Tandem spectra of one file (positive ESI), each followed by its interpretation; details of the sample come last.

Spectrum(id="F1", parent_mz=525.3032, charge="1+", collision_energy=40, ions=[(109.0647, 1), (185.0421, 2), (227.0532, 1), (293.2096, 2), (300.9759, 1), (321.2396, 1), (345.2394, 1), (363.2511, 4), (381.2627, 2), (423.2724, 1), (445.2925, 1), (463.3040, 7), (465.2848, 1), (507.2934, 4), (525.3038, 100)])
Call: Likely formula C26H46O9 ([M+Na]+, ion C26H46NaO9+). Retention 382 s.
Peak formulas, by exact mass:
  109.0647: C7H9O+
  185.0421: C6H10NaO5+
  227.0532: C8H12NaO6+
  293.2096: C16H30NaO3+
  363.2511: C20H36NaO4+
  381.2627: C20H38NaO5+
  423.2724: C22H40NaO6+
  445.2925: C25H42NaO5+
  463.3040: C25H44NaO6+
  465.2848: C24H42NaO7+
  507.2934: C26H44NaO8+
  525.3038: C26H46NaO9+ precursor

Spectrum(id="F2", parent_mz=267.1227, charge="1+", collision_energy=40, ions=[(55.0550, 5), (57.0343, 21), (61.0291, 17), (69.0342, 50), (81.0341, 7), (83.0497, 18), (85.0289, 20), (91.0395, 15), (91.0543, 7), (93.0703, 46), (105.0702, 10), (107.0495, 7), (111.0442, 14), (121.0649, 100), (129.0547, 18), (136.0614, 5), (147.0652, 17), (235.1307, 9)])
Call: Ion formula C14H19O5+; adduct and structure open. Retention 382 s.
Peak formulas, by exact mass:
  55.0550: C4H7+
  57.0343: C3H5O+
  61.0291: C2H5O2+
  69.0342: C4H5O+
  81.0341: C5H5O+
  83.0497: C5H7O+
  85.0289: C4H5O2+
  91.0395: C3H7O3+
  91.0543: C7H7+
  93.0703: C7H9+
  105.0702: C8H9+
  107.0495: C7H7O+
  111.0442: C6H7O2+
  121.0649: C8H9O+
  129.0547: C6H9O3+
  147.0652: C6H11O4+
Possible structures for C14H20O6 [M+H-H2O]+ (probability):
  Cc1ccc(C2OC(CO)C(O)C(C(O)CO)O2)cc1 (6%)
  Cc1ccc(C2OCC(O)C(C(O)C(O)CO)O2)cc1 (6%)
  other (88%)

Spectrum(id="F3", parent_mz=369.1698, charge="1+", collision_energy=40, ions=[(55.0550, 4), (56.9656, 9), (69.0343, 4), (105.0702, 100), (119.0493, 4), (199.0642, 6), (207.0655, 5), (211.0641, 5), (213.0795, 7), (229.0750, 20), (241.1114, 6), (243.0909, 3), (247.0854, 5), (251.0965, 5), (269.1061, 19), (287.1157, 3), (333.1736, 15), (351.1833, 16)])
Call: Ion formula C22H25O5+; adduct and structure open. This ion alone may not settle the call. Retention 383 s.
Peak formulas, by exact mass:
  105.0702: C8H9+
  119.0493: C8H7O+
  207.0655: C11H11O4+

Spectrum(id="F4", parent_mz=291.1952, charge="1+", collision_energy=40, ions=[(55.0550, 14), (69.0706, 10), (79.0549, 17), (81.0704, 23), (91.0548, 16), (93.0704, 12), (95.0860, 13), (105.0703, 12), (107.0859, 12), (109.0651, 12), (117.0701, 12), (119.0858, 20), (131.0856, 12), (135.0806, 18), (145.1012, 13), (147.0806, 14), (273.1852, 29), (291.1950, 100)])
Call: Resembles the [M+H-2H2O]+ spectrum of FA 18:2;O3 (m/z 293.2111); the precursor differs by -H2. That gives C18H27O3+. The formula is firmer than the structure. Retention 384 s.
Peak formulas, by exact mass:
  55.0550: C4H7+
  69.0706: C5H9+
  79.0549: C6H7+
  81.0704: C6H9+
  91.0548: C7H7+
  93.0704: C7H9+
  95.0860: C7H11+
  105.0703: C8H9+
  107.0859: C8H11+
  109.0651: C7H9O+
  117.0701: C9H9+
  119.0858: C9H11+
  131.0856: C10H11+
  135.0806: C9H11O+
  145.1012: C11H13+
  147.0806: C10H11O+
  273.1852: C18H25O2+
  291.1950: C18H27O3+ precursor

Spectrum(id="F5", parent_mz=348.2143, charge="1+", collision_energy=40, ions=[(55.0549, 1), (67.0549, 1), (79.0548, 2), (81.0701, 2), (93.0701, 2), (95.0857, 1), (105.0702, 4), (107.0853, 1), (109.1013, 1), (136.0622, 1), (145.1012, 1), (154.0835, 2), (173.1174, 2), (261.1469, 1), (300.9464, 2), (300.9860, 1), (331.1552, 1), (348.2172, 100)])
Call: Ion formula C18H31NNaO4+; adduct and structure open. This ion alone may not settle the call. Retention 385 s.
Peak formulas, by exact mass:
  55.0549: C4H7+
  67.0549: C5H7+
  79.0548: C6H7+
  81.0701: C6H9+
  93.0701: C7H9+
  95.0857: C7H11+
  105.0702: C8H9+
  107.0853: C8H11+
  109.1013: C8H13+
  145.1012: C11H13+
  154.0835: C6H13NNaO2+
  173.1174: C9H17O3+
  261.1469: C14H22NaO3+
  348.2172: C18H31NNaO4+ precursor

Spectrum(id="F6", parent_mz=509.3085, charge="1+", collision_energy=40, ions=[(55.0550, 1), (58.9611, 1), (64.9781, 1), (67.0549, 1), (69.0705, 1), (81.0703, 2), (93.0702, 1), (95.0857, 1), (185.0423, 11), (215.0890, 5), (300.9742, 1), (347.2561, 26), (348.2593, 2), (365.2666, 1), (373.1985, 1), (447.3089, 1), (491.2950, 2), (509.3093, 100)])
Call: Likely formula C26H46O8 ([M+Na]+, ion C26H46NaO8+). Retention 386 s.
Peak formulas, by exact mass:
  55.0550: C4H7+
  69.0705: C5H9+
  81.0703: C6H9+
  185.0423: C6H10NaO5+
  215.0890: C8H16NaO5+
  347.2561: C20H36NaO3+
  447.3089: C25H44NaO5+
  509.3093: C26H46NaO8+ precursor

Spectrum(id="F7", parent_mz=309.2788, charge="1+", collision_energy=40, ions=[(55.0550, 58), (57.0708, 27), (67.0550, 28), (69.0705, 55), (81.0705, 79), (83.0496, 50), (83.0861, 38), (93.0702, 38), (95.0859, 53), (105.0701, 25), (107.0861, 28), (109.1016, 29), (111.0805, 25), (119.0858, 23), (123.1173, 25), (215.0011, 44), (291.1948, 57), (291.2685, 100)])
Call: Ion formula C20H37O2+; adduct and structure open. Retention 386 s.
Peak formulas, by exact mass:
  55.0550: C4H7+
  57.0708: C4H9+
  67.0550: C5H7+
  69.0705: C5H9+
  81.0705: C6H9+
  83.0496: C5H7O+
  83.0861: C6H11+
  93.0702: C7H9+
  95.0859: C7H11+
  105.0701: C8H9+
  107.0861: C8H11+
  109.1016: C8H13+
  111.0805: C7H11O+
  119.0858: C9H11+
  123.1173: C9H15+
  291.2685: C20H35O+

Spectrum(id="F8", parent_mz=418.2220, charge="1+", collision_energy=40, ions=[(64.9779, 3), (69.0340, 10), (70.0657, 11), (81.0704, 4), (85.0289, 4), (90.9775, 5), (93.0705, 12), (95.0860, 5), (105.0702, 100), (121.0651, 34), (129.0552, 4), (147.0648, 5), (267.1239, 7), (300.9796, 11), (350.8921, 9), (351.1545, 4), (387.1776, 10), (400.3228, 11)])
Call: Level 4: C22H29N5O2 | [M+Na]+. Retention 387 s.
Peak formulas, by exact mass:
  69.0340: C4H5O+
  70.0657: C4H8N+
  81.0704: C6H9+
  93.0705: C7H9+
  95.0860: C7H11+
  105.0702: C8H9+
  121.0651: C8H9O+
  147.0648: C5H8N4Na+

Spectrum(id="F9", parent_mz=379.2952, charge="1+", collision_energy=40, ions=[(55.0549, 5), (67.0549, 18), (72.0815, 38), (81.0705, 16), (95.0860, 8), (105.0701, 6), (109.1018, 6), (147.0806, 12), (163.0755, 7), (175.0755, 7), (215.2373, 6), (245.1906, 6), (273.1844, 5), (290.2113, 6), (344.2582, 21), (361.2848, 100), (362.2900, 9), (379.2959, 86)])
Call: Ion formula probably C22H39N2O3+. Retention 387 s.
Peak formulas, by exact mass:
  55.0549: C4H7+
  67.0549: C5H7+
  72.0815: C4H10N+
  81.0705: C6H9+
  95.0860: C7H11+
  105.0701: C8H9+
  109.1018: C8H13+
  147.0806: C10H11O+
  163.0755: C10H11O2+
  175.0755: C11H11O2+
  215.2373: C14H31O+
  245.1906: C17H25O+
  290.2113: C18H28NO2+
  344.2582: C22H34NO2+
  361.2848: C22H37N2O2+
  379.2959: C22H39N2O3+ precursor

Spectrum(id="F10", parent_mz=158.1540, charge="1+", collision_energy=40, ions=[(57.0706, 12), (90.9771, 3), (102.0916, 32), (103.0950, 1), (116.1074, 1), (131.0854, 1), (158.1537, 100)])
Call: Likely formula C9H19NO ([M+H]+, ion C9H20NO+). Retention 388 s.
Peak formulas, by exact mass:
  57.0706: C4H9+
  102.0916: C5H12NO+
  158.1537: C9H20NO+ precursor

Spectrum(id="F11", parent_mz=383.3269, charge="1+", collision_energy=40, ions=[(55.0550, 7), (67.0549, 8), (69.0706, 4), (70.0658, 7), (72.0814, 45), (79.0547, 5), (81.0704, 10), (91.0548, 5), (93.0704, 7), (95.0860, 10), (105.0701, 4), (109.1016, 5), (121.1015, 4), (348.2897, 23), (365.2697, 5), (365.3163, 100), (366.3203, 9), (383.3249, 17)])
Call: Likely formula C22H42N2O3 ([M+H]+, ion C22H43N2O3+). Retention 388 s.
Peak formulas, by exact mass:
  55.0550: C4H7+
  67.0549: C5H7+
  69.0706: C5H9+
  70.0658: C4H8N+
  72.0814: C4H10N+
  79.0547: C6H7+
  81.0704: C6H9+
  91.0548: C7H7+
  93.0704: C7H9+
  95.0860: C7H11+
  105.0701: C8H9+
  109.1016: C8H13+
  348.2897: C22H38NO2+
  365.3163: C22H41N2O2+
  383.3249: C22H43N2O3+ precursor

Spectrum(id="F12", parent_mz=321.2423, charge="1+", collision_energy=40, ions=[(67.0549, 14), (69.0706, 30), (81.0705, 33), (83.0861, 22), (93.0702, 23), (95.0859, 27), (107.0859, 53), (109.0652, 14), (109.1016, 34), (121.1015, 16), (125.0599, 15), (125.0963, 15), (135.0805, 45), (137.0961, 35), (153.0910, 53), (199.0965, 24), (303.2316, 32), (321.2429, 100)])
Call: Ion formula C20H33O3+; adduct and structure open. Retention 389 s.
Peak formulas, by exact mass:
  67.0549: C5H7+
  69.0706: C5H9+
  81.0705: C6H9+
  83.0861: C6H11+
  93.0702: C7H9+
  95.0859: C7H11+
  107.0859: C8H11+
  109.0652: C7H9O+
  109.1016: C8H13+
  121.1015: C9H13+
  125.0599: C7H9O2+
  125.0963: C8H13O+
  135.0805: C9H11O+
  137.0961: C9H13O+
  153.0910: C9H13O2+
  321.2429: C20H33O3+ precursor

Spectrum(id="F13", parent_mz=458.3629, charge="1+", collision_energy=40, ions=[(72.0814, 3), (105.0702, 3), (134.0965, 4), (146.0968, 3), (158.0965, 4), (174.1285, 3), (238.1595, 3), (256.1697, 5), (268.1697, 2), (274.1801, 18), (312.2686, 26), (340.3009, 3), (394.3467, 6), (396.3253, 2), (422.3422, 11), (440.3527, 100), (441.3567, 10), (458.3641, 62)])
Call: Ion formula C29H48NO3+; adduct and structure open. Retention 389 s.
Peak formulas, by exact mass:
  134.0965: C9H12N+
  158.0965: C11H12N+
  256.1697: C17H22NO+
  274.1801: C17H24NO2+
  312.2686: C22H34N+
  394.3467: C28H44N+
  422.3422: C29H44NO+
  440.3527: C29H46NO2+
  458.3641: C29H48NO3+ precursor

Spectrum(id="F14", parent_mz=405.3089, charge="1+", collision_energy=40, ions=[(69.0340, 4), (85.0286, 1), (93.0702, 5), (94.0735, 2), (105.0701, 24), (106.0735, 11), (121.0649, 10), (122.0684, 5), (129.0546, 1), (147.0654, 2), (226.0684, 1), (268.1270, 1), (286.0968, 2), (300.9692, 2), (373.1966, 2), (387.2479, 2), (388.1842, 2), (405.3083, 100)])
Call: Likely formula C22H42N2O3 ([M+Na]+, ion C22H42N2NaO3+). This ion alone may not settle the call. Retention 389 s.
Peak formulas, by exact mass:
  69.0340: C4H5O+
  85.0286: C4H5O2+
  93.0702: C7H9+
  105.0701: C8H9+
  121.0649: C8H9O+
  129.0546: C6H9O3+
  405.3083: C22H42N2NaO3+ precursor

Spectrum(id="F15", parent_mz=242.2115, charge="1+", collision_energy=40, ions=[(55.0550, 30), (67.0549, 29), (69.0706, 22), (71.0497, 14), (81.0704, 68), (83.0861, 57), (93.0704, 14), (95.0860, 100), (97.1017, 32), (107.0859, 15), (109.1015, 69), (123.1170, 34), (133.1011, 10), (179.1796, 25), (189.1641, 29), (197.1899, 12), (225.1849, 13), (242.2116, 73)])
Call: Ion formula C14H28NO2+; adduct and structure open. Retention 389 s.
Peak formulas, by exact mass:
  55.0550: C4H7+
  67.0549: C5H7+
  69.0706: C5H9+
  71.0497: C4H7O+
  81.0704: C6H9+
  83.0861: C6H11+
  93.0704: C7H9+
  95.0860: C7H11+
  97.1017: C7H13+
  107.0859: C8H11+
  109.1015: C8H13+
  123.1170: C9H15+
  133.1011: C10H13+
  179.1796: C13H23+
  189.1641: C14H21+
  197.1899: C13H25O+
  225.1849: C14H25O2+
  242.2116: C14H28NO2+ precursor

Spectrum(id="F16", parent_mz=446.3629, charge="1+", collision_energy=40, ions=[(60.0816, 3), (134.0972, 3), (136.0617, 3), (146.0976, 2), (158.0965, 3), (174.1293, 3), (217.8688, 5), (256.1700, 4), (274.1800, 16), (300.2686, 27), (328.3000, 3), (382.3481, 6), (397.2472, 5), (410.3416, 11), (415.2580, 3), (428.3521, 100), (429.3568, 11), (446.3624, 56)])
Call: Ion formula C28H48NO3+; adduct and structure open. Retention 390 s.
Peak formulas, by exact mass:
  300.2686: C21H34N+
  382.3481: C27H44N+
  410.3416: C28H44NO+
  428.3521: C28H46NO2+
  446.3624: C28H48NO3+ precursor

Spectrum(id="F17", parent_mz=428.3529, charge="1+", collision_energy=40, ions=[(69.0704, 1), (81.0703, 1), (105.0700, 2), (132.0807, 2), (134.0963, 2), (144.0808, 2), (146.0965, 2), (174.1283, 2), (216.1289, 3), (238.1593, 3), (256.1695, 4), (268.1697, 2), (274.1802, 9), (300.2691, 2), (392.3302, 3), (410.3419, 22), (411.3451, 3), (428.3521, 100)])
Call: Ion formula probably C28H46NO2+. Possibly an in-source product of F16. Retention 390 s.
Peak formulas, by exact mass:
  69.0704: C5H9+
  81.0703: C6H9+
  105.0700: C8H9+
  132.0807: C9H10N+
  134.0963: C9H12N+
  144.0808: C10H10N+
  146.0965: C10H12N+
  174.1283: C12H16N+
  256.1695: C17H22NO+
  274.1802: C17H24NO2+
  300.2691: C21H34N+
  410.3419: C28H44NO+
  428.3521: C28H46NO2+ precursor

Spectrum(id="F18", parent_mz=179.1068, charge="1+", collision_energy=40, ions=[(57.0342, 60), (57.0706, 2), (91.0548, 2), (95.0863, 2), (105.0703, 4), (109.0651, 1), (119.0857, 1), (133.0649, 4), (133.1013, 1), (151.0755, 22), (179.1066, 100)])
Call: Likely formula C11H14O2 ([M+H]+, ion C11H15O2+). Retention 392 s.
Peak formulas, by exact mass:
  57.0342: C3H5O+
  105.0703: C8H9+
  133.0649: C9H9O+
  151.0755: C9H11O2+
  179.1066: C11H15O2+ precursor

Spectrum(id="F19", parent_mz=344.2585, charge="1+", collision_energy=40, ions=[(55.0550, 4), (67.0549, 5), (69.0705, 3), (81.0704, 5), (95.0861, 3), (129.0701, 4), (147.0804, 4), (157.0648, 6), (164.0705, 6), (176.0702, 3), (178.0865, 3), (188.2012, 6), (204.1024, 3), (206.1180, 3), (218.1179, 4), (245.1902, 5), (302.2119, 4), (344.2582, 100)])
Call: Ion formula probably C22H34NO2+. Retention 393 s.
Peak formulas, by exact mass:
  55.0550: C4H7+
  67.0549: C5H7+
  69.0705: C5H9+
  81.0704: C6H9+
  95.0861: C7H11+
  129.0701: C10H9+
  147.0804: C10H11O+
  157.0648: C11H9O+
  164.0705: C9H10NO2+
  176.0702: C10H10NO2+
  178.0865: C10H12NO2+
  188.2012: C11H26NO+
  204.1024: C12H14NO2+
  206.1180: C12H16NO2+
  218.1179: C13H16NO2+
  245.1902: C17H25O+
  302.2119: C19H28NO2+
  344.2582: C22H34NO2+ precursor

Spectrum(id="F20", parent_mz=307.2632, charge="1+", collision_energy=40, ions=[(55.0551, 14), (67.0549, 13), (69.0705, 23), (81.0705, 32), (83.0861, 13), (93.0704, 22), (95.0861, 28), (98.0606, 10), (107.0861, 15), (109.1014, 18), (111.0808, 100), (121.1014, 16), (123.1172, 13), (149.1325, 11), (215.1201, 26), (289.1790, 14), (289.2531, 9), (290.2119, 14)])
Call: Ion formula C20H35O2+; adduct and structure open. Retention 394 s.
Peak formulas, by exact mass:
  55.0551: C4H7+
  67.0549: C5H7+
  69.0705: C5H9+
  81.0705: C6H9+
  83.0861: C6H11+
  93.0704: C7H9+
  95.0861: C7H11+
  107.0861: C8H11+
  109.1014: C8H13+
  111.0808: C7H11O+
  121.1014: C9H13+
  123.1172: C9H15+
  149.1325: C11H17+
  289.2531: C20H33O+

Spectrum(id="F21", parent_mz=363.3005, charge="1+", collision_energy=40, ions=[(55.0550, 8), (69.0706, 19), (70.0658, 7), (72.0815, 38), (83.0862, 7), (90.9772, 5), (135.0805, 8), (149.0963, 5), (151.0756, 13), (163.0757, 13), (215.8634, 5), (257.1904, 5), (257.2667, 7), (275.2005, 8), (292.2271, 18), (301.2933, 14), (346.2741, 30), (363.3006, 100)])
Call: Ion formula C22H39N2O2+; adduct and structure open. Retention 396 s.
Peak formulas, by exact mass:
  55.0550: C4H7+
  69.0706: C5H9+
  70.0658: C4H8N+
  72.0815: C4H10N+
  83.0862: C6H11+
  135.0805: C9H11O+
  149.0963: C10H13O+
  151.0756: C9H11O2+
  163.0757: C10H11O2+
  275.2005: C18H27O2+
  292.2271: C18H30NO2+
  346.2741: C22H36NO2+
  363.3006: C22H39N2O2+ precursor

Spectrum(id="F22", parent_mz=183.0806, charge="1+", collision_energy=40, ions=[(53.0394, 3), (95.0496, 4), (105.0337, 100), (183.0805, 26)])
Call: Ion formula C13H11O+; adduct and structure open. Retention 397 s.
Peak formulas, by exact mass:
  95.0496: C6H7O+
  105.0337: C7H5O+
  183.0805: C13H11O+ precursor

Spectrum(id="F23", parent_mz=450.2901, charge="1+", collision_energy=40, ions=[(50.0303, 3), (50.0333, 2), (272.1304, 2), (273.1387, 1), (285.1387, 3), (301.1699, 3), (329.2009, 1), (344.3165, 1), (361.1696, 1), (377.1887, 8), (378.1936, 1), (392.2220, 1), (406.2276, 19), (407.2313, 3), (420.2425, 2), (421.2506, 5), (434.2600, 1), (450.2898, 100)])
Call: Ion formula C31H36N3+; adduct and structure open. Retention 398 s.
Peak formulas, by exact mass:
  273.1387: C19H17N2+
  285.1387: C20H17N2+
  301.1699: C21H21N2+
  406.2276: C28H28N3+
  434.2600: C30H32N3+
  450.2898: C31H36N3+ precursor

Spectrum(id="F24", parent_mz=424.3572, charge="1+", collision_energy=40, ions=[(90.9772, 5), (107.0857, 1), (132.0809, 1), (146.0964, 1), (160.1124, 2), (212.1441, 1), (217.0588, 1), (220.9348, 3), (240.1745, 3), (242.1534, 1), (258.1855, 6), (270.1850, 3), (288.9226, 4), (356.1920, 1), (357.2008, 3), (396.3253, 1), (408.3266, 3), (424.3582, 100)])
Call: Ion formula C29H46NO+; adduct and structure open. This ion alone may not settle the call. Retention 399 s.
Peak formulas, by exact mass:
  107.0857: C8H11+
  132.0809: C9H10N+
  146.0964: C10H12N+
  160.1124: C11H14N+
  212.1441: C15H18N+
  240.1745: C17H22N+
  258.1855: C17H24NO+
  408.3266: C28H42NO+
  424.3582: C29H46NO+ precursor

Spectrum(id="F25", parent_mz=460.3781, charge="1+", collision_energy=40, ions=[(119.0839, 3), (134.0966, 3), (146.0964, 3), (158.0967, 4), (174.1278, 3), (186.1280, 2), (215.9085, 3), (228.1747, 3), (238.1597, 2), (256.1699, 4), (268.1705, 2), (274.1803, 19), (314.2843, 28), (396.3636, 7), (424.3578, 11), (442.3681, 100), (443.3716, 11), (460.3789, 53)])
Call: Likely formula C29H49NO3 ([M+H]+, ion C29H50NO3+). Retention 400 s.
Peak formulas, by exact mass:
  274.1803: C17H24NO2+
  314.2843: C22H36N+
  396.3636: C28H46N+
  424.3578: C29H46NO+
  442.3681: C29H48NO2+
  460.3789: C29H50NO3+ precursor

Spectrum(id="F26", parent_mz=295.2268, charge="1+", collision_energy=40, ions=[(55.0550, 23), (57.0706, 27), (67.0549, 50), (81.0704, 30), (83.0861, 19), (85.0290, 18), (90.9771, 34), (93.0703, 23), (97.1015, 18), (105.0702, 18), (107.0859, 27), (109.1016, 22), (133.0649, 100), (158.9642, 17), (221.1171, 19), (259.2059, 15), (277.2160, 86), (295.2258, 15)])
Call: Ion formula C18H31O3+; adduct and structure open. Retention 401 s.
Peak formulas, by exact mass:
  55.0550: C4H7+
  57.0706: C4H9+
  67.0549: C5H7+
  81.0704: C6H9+
  83.0861: C6H11+
  85.0290: C4H5O2+
  93.0703: C7H9+
  97.1015: C7H13+
  105.0702: C8H9+
  107.0859: C8H11+
  109.1016: C8H13+
  133.0649: C9H9O+
  259.2059: C18H27O+
  277.2160: C18H29O2+
  295.2258: C18H31O3+ precursor

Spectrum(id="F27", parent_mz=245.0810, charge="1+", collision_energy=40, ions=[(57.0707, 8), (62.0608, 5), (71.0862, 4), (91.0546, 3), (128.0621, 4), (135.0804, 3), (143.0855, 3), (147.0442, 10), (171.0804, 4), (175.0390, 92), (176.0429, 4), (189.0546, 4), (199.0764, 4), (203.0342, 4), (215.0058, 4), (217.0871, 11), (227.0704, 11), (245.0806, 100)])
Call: Ion formula C14H13O4+; adduct and structure open. Retention 402 s.
Peak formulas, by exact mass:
  147.0442: C9H7O2+
  171.0804: C12H11O+
  175.0390: C10H7O3+
  199.0764: C13H11O2+
  217.0871: C13H13O3+
  227.0704: C14H11O3+
  245.0806: C14H13O4+ precursor

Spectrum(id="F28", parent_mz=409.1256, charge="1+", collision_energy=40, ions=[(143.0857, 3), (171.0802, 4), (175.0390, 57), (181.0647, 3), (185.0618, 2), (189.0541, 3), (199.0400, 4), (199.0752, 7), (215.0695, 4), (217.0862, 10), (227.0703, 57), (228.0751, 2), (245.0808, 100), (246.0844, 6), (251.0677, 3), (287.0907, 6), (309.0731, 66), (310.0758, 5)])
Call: Putatively (9-acetyloxy-8,8-dimethyl-2-oxo-9,10-dihydropyrano[2,3-f]chromen-10-yl) (Z)-2-methylbut-2-enoate (C21H22O7, [M+Na]+): CC=C(C)C(=O)OC1c2c(ccc3ccc(=O)oc23)OC(C)(C)C1OC(C)=O No standard was run, so an isomer is possible. Retention 403 s.
Peak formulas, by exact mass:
  143.0857: C11H11+
  171.0802: C12H11O+
  175.0390: C10H7O3+
  181.0647: C13H9O+
  199.0400: C12H7O3+
  199.0752: C13H11O2+
  217.0862: C13H13O3+
  227.0703: C14H11O3+
  245.0808: C14H13O4+
  251.0677: C14H12NaO3+
  287.0907: C14H16NaO5+

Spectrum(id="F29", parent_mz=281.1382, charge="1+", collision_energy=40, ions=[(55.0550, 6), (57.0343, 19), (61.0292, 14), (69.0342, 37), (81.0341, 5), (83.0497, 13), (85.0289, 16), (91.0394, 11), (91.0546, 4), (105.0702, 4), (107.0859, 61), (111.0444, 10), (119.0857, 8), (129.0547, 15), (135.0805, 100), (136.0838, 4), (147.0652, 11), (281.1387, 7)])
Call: Ion formula C15H21O5+; adduct and structure open. Retention 403 s.
Peak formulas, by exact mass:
  55.0550: C4H7+
  57.0343: C3H5O+
  61.0292: C2H5O2+
  69.0342: C4H5O+
  81.0341: C5H5O+
  83.0497: C5H7O+
  85.0289: C4H5O2+
  91.0394: C3H7O3+
  91.0546: C7H7+
  105.0702: C8H9+
  107.0859: C8H11+
  111.0444: C6H7O2+
  119.0857: C9H11+
  129.0547: C6H9O3+
  135.0805: C9H11O+
  147.0652: C6H11O4+
  281.1387: C15H21O5+ precursor
Possible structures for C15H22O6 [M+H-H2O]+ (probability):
  Cc1ccc(C2OC(CO)C(O)C(C(O)CO)O2)cc1C (27%)
  Cc1ccc(C2OCC(O)C(C(O)C(O)CO)O2)cc1C (9%)
  Cc1ccc(C2OCC(O)C(C(O)C(O)CO)O2)c(C)c1 (7%)
  other (57%)

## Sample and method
Organism or sample type: Triticum aestivum
Mass spectrometer: Thermo Q Exactive HF-X Orbitrap
Method: positive polarity, C18
Strain: Zhoumai 22
Material: grain
Extract: 80% methanol
This injection: cultivar: ZM22; sample source: wheat grains
Project: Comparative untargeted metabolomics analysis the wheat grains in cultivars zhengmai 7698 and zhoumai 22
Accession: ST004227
